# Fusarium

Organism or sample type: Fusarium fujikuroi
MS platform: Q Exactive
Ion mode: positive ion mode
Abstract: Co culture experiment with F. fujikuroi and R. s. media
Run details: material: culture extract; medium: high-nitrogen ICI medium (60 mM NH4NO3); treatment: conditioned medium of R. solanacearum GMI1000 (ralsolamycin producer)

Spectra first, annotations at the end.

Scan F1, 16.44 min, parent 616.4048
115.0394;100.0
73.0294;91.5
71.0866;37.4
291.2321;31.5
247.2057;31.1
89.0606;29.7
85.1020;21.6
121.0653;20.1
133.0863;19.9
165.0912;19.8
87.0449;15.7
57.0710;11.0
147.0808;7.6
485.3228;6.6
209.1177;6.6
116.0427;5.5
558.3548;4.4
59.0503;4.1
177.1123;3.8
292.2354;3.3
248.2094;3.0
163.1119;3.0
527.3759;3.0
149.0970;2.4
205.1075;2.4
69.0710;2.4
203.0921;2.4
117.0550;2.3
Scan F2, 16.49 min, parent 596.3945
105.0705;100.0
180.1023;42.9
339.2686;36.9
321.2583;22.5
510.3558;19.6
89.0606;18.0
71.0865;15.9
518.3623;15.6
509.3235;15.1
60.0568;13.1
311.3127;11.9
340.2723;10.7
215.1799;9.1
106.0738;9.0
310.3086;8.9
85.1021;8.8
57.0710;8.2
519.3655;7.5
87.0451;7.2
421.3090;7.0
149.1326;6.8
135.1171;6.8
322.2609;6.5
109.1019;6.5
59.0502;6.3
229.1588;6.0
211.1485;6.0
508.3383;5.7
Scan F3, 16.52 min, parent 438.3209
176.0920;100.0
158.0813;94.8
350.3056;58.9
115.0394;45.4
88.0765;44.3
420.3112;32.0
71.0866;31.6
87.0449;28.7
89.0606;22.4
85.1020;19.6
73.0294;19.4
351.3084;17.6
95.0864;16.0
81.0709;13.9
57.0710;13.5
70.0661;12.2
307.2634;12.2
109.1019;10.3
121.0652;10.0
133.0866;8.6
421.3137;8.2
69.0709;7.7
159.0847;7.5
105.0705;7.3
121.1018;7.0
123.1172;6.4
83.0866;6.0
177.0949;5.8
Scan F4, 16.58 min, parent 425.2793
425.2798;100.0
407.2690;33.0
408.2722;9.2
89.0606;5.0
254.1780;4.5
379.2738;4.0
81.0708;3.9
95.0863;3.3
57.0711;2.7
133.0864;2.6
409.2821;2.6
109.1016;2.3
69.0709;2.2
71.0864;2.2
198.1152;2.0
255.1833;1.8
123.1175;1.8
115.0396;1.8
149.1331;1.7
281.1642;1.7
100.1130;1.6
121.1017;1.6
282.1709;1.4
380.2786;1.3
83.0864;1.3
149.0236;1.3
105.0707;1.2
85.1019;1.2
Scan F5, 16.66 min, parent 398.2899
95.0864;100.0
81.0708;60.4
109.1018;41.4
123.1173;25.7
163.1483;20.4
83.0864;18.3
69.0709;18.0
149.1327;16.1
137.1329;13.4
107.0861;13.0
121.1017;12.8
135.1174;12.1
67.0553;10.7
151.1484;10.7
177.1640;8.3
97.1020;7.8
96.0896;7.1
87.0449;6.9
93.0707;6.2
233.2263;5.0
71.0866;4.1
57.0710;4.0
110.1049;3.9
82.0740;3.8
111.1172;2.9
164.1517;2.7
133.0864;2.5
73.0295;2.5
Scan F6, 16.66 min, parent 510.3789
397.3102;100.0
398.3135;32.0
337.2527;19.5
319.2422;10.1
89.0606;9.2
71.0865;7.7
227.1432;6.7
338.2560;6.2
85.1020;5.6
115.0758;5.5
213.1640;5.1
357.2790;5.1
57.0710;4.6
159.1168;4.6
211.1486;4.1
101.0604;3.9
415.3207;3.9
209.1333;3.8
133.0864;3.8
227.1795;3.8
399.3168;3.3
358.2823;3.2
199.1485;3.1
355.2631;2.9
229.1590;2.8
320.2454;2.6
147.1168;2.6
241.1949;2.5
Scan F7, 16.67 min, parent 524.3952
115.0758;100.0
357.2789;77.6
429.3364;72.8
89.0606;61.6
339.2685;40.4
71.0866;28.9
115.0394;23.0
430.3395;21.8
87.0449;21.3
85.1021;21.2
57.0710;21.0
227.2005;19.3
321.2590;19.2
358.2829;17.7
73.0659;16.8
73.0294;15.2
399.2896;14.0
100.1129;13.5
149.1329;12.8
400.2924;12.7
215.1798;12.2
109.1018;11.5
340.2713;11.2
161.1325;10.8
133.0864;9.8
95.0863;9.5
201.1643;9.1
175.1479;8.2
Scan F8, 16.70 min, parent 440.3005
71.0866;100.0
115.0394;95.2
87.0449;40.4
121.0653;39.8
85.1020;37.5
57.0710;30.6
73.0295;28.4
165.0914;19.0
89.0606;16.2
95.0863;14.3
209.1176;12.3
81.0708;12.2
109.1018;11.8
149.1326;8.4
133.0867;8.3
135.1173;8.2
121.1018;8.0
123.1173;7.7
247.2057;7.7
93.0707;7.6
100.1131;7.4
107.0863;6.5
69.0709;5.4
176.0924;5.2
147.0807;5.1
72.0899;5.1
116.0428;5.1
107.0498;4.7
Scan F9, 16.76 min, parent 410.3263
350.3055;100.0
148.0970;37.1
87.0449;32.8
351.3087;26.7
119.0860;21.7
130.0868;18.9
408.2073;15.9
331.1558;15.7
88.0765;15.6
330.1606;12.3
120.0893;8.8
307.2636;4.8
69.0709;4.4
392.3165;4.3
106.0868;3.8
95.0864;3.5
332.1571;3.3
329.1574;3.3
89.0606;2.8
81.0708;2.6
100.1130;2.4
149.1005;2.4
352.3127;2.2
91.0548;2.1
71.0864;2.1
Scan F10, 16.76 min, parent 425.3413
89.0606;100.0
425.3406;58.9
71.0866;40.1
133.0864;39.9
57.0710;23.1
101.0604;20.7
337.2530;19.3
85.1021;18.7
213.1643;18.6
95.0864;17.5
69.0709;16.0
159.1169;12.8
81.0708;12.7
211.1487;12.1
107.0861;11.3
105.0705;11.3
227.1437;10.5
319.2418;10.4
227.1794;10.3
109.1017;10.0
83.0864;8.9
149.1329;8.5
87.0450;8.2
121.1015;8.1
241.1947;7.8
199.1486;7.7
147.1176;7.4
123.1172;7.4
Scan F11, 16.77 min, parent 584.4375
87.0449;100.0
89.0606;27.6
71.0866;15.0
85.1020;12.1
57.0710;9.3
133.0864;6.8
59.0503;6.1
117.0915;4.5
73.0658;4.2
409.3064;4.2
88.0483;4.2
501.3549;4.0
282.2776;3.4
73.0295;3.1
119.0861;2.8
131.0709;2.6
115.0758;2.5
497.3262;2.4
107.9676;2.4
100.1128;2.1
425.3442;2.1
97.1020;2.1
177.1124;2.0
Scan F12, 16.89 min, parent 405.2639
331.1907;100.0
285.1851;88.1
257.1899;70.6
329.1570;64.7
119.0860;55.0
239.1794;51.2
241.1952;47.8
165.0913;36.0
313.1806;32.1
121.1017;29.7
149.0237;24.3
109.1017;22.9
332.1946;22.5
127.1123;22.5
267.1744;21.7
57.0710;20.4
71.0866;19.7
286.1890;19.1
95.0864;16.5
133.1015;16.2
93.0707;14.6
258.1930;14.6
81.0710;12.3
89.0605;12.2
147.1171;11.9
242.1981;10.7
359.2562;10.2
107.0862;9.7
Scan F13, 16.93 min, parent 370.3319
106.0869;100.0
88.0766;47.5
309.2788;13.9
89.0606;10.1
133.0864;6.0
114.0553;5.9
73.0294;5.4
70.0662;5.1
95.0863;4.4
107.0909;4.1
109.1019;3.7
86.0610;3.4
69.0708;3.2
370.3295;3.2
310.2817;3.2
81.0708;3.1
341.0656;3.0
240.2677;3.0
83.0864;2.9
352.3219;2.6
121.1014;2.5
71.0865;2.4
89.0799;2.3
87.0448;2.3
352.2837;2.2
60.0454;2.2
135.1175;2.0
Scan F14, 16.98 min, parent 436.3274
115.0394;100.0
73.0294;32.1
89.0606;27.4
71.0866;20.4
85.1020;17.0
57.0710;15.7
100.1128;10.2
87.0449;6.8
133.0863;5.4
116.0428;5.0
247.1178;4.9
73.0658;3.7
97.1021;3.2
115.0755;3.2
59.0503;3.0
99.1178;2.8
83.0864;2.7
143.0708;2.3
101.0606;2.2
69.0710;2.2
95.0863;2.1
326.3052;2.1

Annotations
F1 (616.4048): Likely formula C32H54O10 ([M+NH4]+, ion C32H58NO10+).
Peaks:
  57.0710 C4H9+
  59.0503 C3H7O+
  71.0866 C5H11+
  73.0294 C3H5O2+
  85.1020 C6H13+
  87.0449 C4H7O2+
  89.0606 C4H9O2+
  115.0394 C5H7O3+
  121.0653 C8H9O+
  133.0863 C6H13O3+
  147.0808 C10H11O+
  165.0912 C10H13O2+
  209.1177 C12H17O3+
  247.2057 C17H27O+
  291.2321 C19H31O2+
F2 (596.3945): Likely formula C36H53NO6 ([M+H]+, ion C36H54NO6+). Likely class: Steroids and steroid derivatives.
Peaks:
  57.0710 C4H9+
  59.0502 C3H7O+
  71.0865 C5H11+
  85.1021 C6H13+
  87.0451 C4H7O2+
  105.0705 C8H9+
  109.1019 C8H13+
  135.1171 C10H15+
  149.1326 C11H17+
  180.1023 C10H14NO2+
  211.1485 C16H19+
  215.1799 C16H23+
  229.1588 C16H21O+
  321.2583 C24H33+
  339.2686 C24H35O+
  518.3623 C31H50O6+•
F3 (438.3209): Likely formula C25H43NO5 ([M+H]+, ion C25H44NO5+).
Peaks:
  57.0710 C4H9+
  69.0709 C5H9+
  70.0661 C4H8N+
  71.0866 C5H11+
  73.0294 C3H5O2+
  81.0709 C6H9+
  83.0866 C6H11+
  85.1020 C6H13+
  87.0449 C4H7O2+
  88.0765 C4H10NO+
  95.0864 C7H11+
  105.0705 C8H9+
  109.1019 C8H13+
  115.0394 C5H7O3+
  121.0652 C8H9O+
  121.1018 C9H13+
  123.1172 C9H15+
  158.0813 C7H12NO3+
  176.0920 C7H14NO4+
  307.2634 C20H35O2+ loss of C5H9NO3
  350.3056 C22H40NO2+ loss of C3H4O3
  420.3112 C25H42NO4+ loss of H2O
F4 (425.2793): C26H37N2O3+ fits the precursor and fragments; [M+H]+ of C26H36N2O3. Structure not assigned.
Peaks:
  69.0709 C5H9+
  71.0864 C5H11+
  81.0708 C6H9+
  83.0864 C6H11+
  95.0863 C7H11+
  100.1130 C6H14N+
  109.1016 C8H13+
  115.0396 C5H7O3+
  121.1017 C9H13+
  123.1175 C9H15+
  149.1331 C11H17+
  254.1780 C17H22N2+•
  407.2690 C26H35N2O2+ loss of H2O
  425.2798 C26H37N2O3+ precursor
F5 (398.2899): Likely formula C22H36O5 ([M+NH4]+, ion C22H40NO5+).
Peaks:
  57.0710 C4H9+
  67.0553 C5H7+
  69.0709 C5H9+
  71.0866 C5H11+
  81.0708 C6H9+
  83.0864 C6H11+
  87.0449 C4H7O2+
  93.0707 C7H9+
  95.0864 C7H11+
  97.1020 C7H13+
  107.0861 C8H11+
  109.1018 C8H13+
  121.1017 C9H13+
  123.1173 C9H15+
  135.1174 C10H15+
  137.1329 C10H17+
  149.1327 C11H17+
  151.1484 C11H19+
  163.1483 C12H19+
  177.1640 C13H21+
  233.2263 C17H29+ loss of C5H11NO5
F6 (510.3789): Likely formula C29H48O6 ([M+NH4]+, ion C29H52NO6+).
Peaks:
  57.0710 C4H9+
  71.0865 C5H11+
  85.1020 C6H13+
  115.0758 C6H11O2+
  159.1168 C12H15+
  211.1486 C16H19+
  213.1640 C16H21+
  227.1432 C16H19O+
  397.3102 C27H41O2+ loss of C2H11NO4
F7 (524.3952): Likely formula C30H50O6 ([M+NH4]+, ion C30H54NO6+).
Peaks:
  57.0710 C4H9+
  71.0866 C5H11+
  73.0294 C3H5O2+
  73.0659 C4H9O+
  85.1021 C6H13+
  87.0449 C4H7O2+
  95.0863 C7H11+
  109.1018 C8H13+
  115.0394 C5H7O3+
  115.0758 C6H11O2+
  149.1329 C11H17+
  161.1325 C12H17+
  175.1479 C13H19+
  201.1643 C15H21+
  215.1798 C16H23+
  227.2005 C14H27O2+
  429.3364 C28H45O3+ loss of C2H9NO3
F8 (440.3005): Likely formula C24H38O6 ([M+NH4]+, ion C24H42NO6+).
Peaks:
  57.0710 C4H9+
  69.0709 C5H9+
  71.0866 C5H11+
  73.0295 C3H5O2+
  81.0708 C6H9+
  85.1020 C6H13+
  87.0449 C4H7O2+
  93.0707 C7H9+
  95.0863 C7H11+
  107.0498 C7H7O+
  107.0863 C8H11+
  109.1018 C8H13+
  115.0394 C5H7O3+
  121.0653 C8H9O+
  121.1018 C9H13+
  123.1173 C9H15+
  135.1173 C10H15+
  147.0807 C10H11O+
  149.1326 C11H17+
  165.0914 C10H13O2+
  176.0924 C7H14NO4+
  209.1176 C12H17O3+
  247.2057 C17H27O+ loss of C7H15NO5
F9 (410.3263): Likely formula C24H43NO4 ([M+H]+, ion C24H44NO4+). Likely class: Fatty Acyls.
Peaks:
  69.0709 C5H9+
  87.0449 C4H7O2+
  88.0765 C4H10NO+
  119.0860 C9H11+
  130.0868 C6H12NO2+
  148.0970 C6H14NO3+
  307.2636 C20H35O2+ loss of C4H9NO2
  350.3055 C22H40NO2+ loss of C2H4O2
  392.3165 C24H42NO3+ loss of H2O
Structure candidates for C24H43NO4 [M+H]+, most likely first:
  CCCCCC=CCC=CCCCCCCCC(=O)N(CCO)CCOC(C)=O (in silico): 16%
  not listed: 84%
F10 (425.3413): Composition C29H45O2+; not identified further. This ion alone may not settle the call.
Peaks:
  57.0710 C4H9+
  69.0709 C5H9+
  71.0866 C5H11+
  81.0708 C6H9+
  83.0864 C6H11+
  85.1021 C6H13+
  87.0450 C4H7O2+
  95.0864 C7H11+
  101.0604 C5H9O2+
  105.0705 C8H9+
  107.0861 C8H11+
  109.1017 C8H13+
  121.1015 C9H13+
  123.1172 C9H15+
  147.1176 C11H15+
  149.1329 C11H17+
  159.1169 C12H15+
  199.1486 C15H19+
  211.1487 C16H19+
  213.1643 C16H21+
  227.1437 C16H19O+ loss of C13H26O
  227.1794 C17H23+ loss of C12H22O2
  337.2530 C24H33O+ loss of C5H12O
  425.3406 C29H45O2+ precursor
F11 (584.4375): Likely formula C29H58O10 ([M+NH4]+, ion C29H62NO10+).
Peaks:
  57.0710 C4H9+
  59.0503 C3H7O+
  71.0866 C5H11+
  73.0658 C4H9O+
  85.1020 C6H13+
  87.0449 C4H7O2+
  89.0606 C4H9O2+
  117.0915 C6H13O2+
  133.0864 C6H13O3+
Structure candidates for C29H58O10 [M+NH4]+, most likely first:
  CCCCCCCCCCCOCCOCCOCCOCCOCCOCCOCCOCCC(=O)OC (in silico): 9%
  CCCCCCCCCCCOCCOCCOCCOCCOCCOCCOCCOCCOC(C)=O (in silico): 6%
  not listed: 85%
F12 (405.2639): Likely formula C24H36O5 ([M+H]+, ion C24H37O5+).
Peaks:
  57.0710 C4H9+
  71.0866 C5H11+
  81.0710 C6H9+
  93.0707 C7H9+
  95.0864 C7H11+
  107.0862 C8H11+
  109.1017 C8H13+
  119.0860 C9H11+
  121.1017 C9H13+
  127.1123 C8H15O+
  133.1015 C10H13+
  147.1171 C11H15+
  149.0237 C8H5O3+
  165.0913 C10H13O2+
  239.1794 C18H23+ loss of C6H14O5
  241.1952 C18H25+ loss of C6H12O5
  257.1899 C18H25O+ loss of C6H12O4
  285.1851 C19H25O2+ loss of C5H12O3
  331.1907 C20H27O4+ loss of C4H10O
F13 (370.3319): Level 3: C22H43NO3 | [M+H]+ | FA 18:1 amide of diethanolamine or isomer.
Peaks:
  70.0662 C4H8N+
  73.0294 C3H5O2+
  88.0766 C4H10NO+
  106.0869 C4H12NO2+
  309.2788 C20H37O2+ loss of C2H7NO
  352.3219 C22H42NO2+ loss of H2O
  370.3295 C22H44NO3+ precursor
F14 (436.3274): Likely formula C22H42O7 ([M+NH4]+, ion C22H46NO7+).
Peaks:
  57.0710 C4H9+
  71.0866 C5H11+
  73.0294 C3H5O2+
  85.1020 C6H13+
  87.0449 C4H7O2+
  89.0606 C4H9O2+
  115.0394 C5H7O3+
  133.0863 C6H13O3+
